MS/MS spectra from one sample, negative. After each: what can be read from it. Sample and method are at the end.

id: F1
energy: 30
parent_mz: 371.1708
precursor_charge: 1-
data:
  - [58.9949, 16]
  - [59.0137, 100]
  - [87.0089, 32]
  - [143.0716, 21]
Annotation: The ion is C18H27O8-. Estimated probability 0.97. Retention 7.1 min.
Annotated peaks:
- 59.0137 C2H3O2-
- 87.0089 C3H3O3-
- 143.0716 C7H11O3-

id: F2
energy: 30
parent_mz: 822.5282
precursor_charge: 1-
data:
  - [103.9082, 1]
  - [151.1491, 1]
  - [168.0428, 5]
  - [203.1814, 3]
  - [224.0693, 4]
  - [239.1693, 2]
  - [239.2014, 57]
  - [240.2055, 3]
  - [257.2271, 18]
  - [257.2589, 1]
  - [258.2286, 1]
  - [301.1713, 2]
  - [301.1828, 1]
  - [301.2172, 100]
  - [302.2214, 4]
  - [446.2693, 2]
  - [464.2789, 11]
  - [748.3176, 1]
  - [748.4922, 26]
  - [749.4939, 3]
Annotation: [M+CH3COO]- of PC 15:1_20:5, C43H74NO8P (rule-based lipid annotation). Retention 7.1 min.
Annotated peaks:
- 168.0428 C4H11NO4P-
- 224.0693 C7H15NO5P-
- 239.2014 C15H27O2-
- 257.2271 C19H29-
- 301.2172 C20H29O2-
- 464.2789 C22H43NO7P-
- 748.4922 C42H71NO8P- loss of C3H6O2

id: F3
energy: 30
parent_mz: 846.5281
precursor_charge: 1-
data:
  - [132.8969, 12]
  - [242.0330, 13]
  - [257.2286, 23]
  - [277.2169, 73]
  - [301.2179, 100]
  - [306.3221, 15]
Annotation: C47H77NO10P-; most likely C46H76NO8P as [M+HCOO]-. No structure assigned. Likely class: Glycerophospholipids. Estimated probability 0.97. Retention 7.1 min.
Annotated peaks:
- 277.2169 C18H29O2-
- 301.2179 C20H29O2-

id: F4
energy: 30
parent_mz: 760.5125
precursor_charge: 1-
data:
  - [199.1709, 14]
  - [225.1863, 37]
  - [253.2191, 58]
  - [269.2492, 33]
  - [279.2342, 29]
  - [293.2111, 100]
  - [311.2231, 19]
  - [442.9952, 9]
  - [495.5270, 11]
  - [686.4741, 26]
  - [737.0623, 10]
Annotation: Head-group and chain ions give phosphatidylcholine: PC 12:0_18:2, C38H72NO8P, [M+CH3COO]-. Retention 7.1 min.
Annotated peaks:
- 199.1709 C12H23O2-
- 225.1863 C14H25O2-
- 269.2492 C17H33O2-
- 311.2231 C18H31O4-

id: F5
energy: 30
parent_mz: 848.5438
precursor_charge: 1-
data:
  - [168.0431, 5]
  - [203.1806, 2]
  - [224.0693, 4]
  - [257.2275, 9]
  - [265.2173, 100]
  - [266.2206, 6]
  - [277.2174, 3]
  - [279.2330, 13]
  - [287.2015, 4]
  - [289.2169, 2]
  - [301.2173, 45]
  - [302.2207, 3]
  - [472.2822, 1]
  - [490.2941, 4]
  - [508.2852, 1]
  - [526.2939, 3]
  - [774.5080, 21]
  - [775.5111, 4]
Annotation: Level 3: PC 17:2_20:5 | C45H76NO8P | [M+CH3COO]-. Retention 7.1 min.
Annotated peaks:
- 168.0431 C4H11NO4P-
- 257.2275 C19H29-
- 265.2173 C17H29O2-
- 279.2330 C18H31O2-
- 301.2173 C20H29O2-
- 774.5080 C44H73NO8P- loss of C3H6O2

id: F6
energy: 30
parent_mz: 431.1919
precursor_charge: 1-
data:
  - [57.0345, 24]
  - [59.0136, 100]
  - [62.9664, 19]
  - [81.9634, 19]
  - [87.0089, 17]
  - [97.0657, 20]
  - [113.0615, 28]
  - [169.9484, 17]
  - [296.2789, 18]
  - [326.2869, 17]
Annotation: The ion is C20H31O10-. Estimated probability 0.95. Retention 7.1 min.
Annotated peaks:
- 57.0345 C3H5O-
- 59.0136 C2H3O2-
- 87.0089 C3H3O3-
- 97.0657 C6H9O-
- 113.0615 C6H9O2-

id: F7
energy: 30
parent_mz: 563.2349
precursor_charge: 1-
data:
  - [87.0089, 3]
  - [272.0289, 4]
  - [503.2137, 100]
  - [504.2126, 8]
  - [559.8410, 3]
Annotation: Level 4: C32H33F2N2O5-. Retention 7.2 min.
Annotated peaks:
- 503.2137 C30H29F2N2O3- loss of C2H4O2

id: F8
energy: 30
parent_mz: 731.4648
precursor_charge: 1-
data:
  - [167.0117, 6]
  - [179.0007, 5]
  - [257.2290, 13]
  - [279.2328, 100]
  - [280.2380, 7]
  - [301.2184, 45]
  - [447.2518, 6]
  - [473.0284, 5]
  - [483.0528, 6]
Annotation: C42H68O8P-; most likely C42H69O8P as [M-H]-. No structure assigned. Likely class: Glycerophospholipids. Estimated probability 0.99. Retention 7.2 min.
Annotated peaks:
- 167.0117 C4H8O5P-
- 279.2328 C18H31O2-
- 447.2518 C22H40O7P-
Possible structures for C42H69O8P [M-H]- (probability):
- CCC=CCC=CCC=CCC=CCC=CCCCC(=O)OC(COC(=O)CCCCCCCC=CCC=CCCCCC)COP(=O)(O)OC: 0.46
- CCC=CCC=CCC=CCC=CCC=CCCCC(=O)OCC(COP(=O)(O)OC)OC(=O)CCCCCCCC=CCC=CCCCCC (in silico): 0.06
- something else: 0.48

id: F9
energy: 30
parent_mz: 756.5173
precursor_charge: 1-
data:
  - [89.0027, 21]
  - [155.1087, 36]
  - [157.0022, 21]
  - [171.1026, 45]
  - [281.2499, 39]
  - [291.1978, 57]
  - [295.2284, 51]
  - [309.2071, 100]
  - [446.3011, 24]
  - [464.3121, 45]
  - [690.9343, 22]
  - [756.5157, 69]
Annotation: The ion is C41H75NO9P-. Likely class: Glycerophospholipids. Estimated probability 0.97. Retention 7.2 min.
Annotated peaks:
- 157.0022 C5H3NO5-•
- 171.1026 C9H15O3-
- 295.2284 C18H31O3-
- 309.2071 C18H29O4-
- 756.5157 C41H75NO9P- precursor

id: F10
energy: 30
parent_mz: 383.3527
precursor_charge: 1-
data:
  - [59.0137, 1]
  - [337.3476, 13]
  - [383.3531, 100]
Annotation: The ion is C24H47O3-. Likely class: Fatty Acyls. Estimated probability 1.00. Retention 7.2 min.
Annotated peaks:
- 59.0137 C2H3O2-
- 337.3476 C23H45O- loss of CH2O2
- 383.3531 C24H47O3- precursor

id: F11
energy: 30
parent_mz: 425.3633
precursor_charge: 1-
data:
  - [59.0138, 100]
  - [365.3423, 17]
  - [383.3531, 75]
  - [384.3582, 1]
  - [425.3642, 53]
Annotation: The ion is C26H49O4-. Likely class: Fatty Acyls. Estimated probability 1.00. Retention 7.3 min.
Annotated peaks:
- 59.0138 C2H3O2-
- 365.3423 C24H45O2- loss of C2H4O2
- 383.3531 C24H47O3- loss of C2H2O
- 425.3642 C26H49O4- precursor

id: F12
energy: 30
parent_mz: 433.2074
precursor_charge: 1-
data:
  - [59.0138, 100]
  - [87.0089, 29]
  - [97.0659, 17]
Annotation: The ion is C20H33O10-. Estimated probability 0.91. Retention 7.3 min.
Annotated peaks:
- 59.0138 C2H3O2-
- 87.0089 C3H3O3-
- 97.0659 C6H9O-

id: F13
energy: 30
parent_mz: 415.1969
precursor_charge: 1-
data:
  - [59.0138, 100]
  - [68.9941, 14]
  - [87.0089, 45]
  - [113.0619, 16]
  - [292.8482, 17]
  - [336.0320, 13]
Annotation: The ion is C20H31O9-. Estimated probability 0.98. Retention 7.3 min.
Annotated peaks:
- 59.0138 C2H3O2-
- 87.0089 C3H3O3-

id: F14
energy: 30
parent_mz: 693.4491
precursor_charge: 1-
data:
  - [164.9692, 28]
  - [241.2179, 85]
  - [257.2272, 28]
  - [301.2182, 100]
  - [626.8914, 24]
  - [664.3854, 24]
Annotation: CCC=CCC=CCC=CCC=CCC=CCCCC(=O)OC(COC(=O)CCCCCCCCCCCCCC)COP(=O)(O)OC or a close isomer (C39H67O8P, [M-H]-). Likely class: Glycerophospholipids. Estimated probability 0.96. Retention 7.3 min.
Annotated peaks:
- 241.2179 C15H29O2-
- 257.2272 C19H29-
- 301.2182 C20H29O2-
Possible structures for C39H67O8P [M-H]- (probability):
- CCC=CCC=CCC=CCC=CCC=CCCCC(=O)OC(COC(=O)CCCCCCCCCCCCCC)COP(=O)(O)OC: 0.17
- CCC=CCC=CCC=CCC=CCCCCC(=O)OC(COC(=O)CCCCCCCC=CCCCCCCC)COP(=O)(O)OC: 0.06
- CCC=CCC=CCC=CCC=CCC=CCCCC(=O)OCC(COP(=O)(O)OC)OC(=O)CCCCCCCCCCCCCC (in silico): 0.04
- something else: 0.73

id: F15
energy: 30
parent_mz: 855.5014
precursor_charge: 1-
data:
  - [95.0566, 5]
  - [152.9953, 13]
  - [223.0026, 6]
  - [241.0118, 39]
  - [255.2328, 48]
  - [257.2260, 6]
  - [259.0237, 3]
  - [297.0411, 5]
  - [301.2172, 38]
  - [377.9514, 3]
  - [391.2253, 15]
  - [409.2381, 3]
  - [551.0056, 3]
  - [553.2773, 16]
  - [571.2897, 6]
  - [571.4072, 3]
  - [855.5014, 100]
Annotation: PI 16:0_20:5, C45H77O13P, [M-H]-; phosphatidylinositol by its class-specific fragments. Retention 7.4 min.
Annotated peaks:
- 152.9953 C3H6O5P-
- 241.0118 C6H10O8P-
- 255.2328 C16H31O2-
- 297.0411 C16H9O6-
- 301.2172 C20H29O2-
- 391.2253 C19H36O6P-
- 409.2381 C26H33O4-
- 553.2773 C25H46O11P-
- 571.2897 C25H48O12P-
- 855.5014 C45H76O13P- precursor

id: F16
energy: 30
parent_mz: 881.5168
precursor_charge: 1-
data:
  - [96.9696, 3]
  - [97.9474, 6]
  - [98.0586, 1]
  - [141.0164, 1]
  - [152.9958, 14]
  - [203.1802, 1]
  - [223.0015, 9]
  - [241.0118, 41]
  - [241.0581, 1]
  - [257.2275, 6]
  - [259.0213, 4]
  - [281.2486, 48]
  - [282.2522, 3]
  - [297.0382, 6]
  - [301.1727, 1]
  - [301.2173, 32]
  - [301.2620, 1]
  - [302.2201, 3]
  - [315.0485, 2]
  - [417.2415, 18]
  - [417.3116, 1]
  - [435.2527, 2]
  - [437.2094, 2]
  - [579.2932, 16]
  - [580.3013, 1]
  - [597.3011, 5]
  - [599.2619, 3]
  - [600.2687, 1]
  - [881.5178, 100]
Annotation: PI 18:1_20:5, C47H79O13P, [M-H]-; phosphatidylinositol by its class-specific fragments. Retention 7.4 min.
Annotated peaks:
- 96.9696 H2O4P-
- 152.9958 C3H6O5P-
- 223.0015 C6H8O7P-
- 241.0118 C6H10O8P-
- 257.2275 C19H29-
- 281.2486 C18H33O2-
- 297.0382 C9H14O9P-
- 301.2173 C20H29O2-
- 417.2415 C21H38O6P-
- 579.2932 C27H48O11P-
- 599.2619 C29H44O11P-
- 881.5178 C47H78O13P- precursor

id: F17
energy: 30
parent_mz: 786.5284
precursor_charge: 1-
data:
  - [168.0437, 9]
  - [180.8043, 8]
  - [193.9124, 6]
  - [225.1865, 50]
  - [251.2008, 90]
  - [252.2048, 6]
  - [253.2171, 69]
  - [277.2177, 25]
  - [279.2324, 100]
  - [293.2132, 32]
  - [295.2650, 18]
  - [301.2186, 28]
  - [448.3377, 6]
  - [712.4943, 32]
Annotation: Lipid: PC 32:3 (C40H74NO8P, [M+CH3COO]-). Retention 7.4 min.
Annotated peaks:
- 168.0437 C4H11NO4P-
- 225.1865 C14H25O2-
- 251.2008 C16H27O2-
- 253.2171 C16H29O2-
- 277.2177 C18H29O2-
- 279.2324 C18H31O2-
- 295.2650 C19H35O2-

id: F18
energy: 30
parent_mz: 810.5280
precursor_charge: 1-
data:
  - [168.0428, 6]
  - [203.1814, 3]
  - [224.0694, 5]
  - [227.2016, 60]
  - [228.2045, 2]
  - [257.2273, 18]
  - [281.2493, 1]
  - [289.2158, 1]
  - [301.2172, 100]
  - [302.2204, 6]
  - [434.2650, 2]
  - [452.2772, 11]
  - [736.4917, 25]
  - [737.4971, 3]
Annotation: Fragments are those of a phosphatidylcholine. Mass fits PC 14:0_20:5, C42H74NO8P, as [M+CH3COO]-. Retention 7.4 min.
Annotated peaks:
- 168.0428 C4H11NO4P-
- 224.0694 C7H15NO5P-
- 227.2016 C14H27O2-
- 257.2273 C19H29-
- 301.2172 C20H29O2-
- 452.2772 C21H43NO7P-
- 736.4917 C41H71NO8P- loss of C3H6O2

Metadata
Source: Caenorhabditis elegans
Acquired on: Thermo Orbitrap ID-X Tribrid
Sample: material: whole worms (day 1 adults); method: negative mode lipidomics, C18; medium: NGM plates with OP50, 51 mM NaCl; genotype: osm-8(dr170) ptr-23(dr180) double mutant; time: day 1 adult; chromatography: Reversed phase; Thermo Accucore Vanquish C18+ UHPLC (100 x 2.1mm, 1.5um)
Project: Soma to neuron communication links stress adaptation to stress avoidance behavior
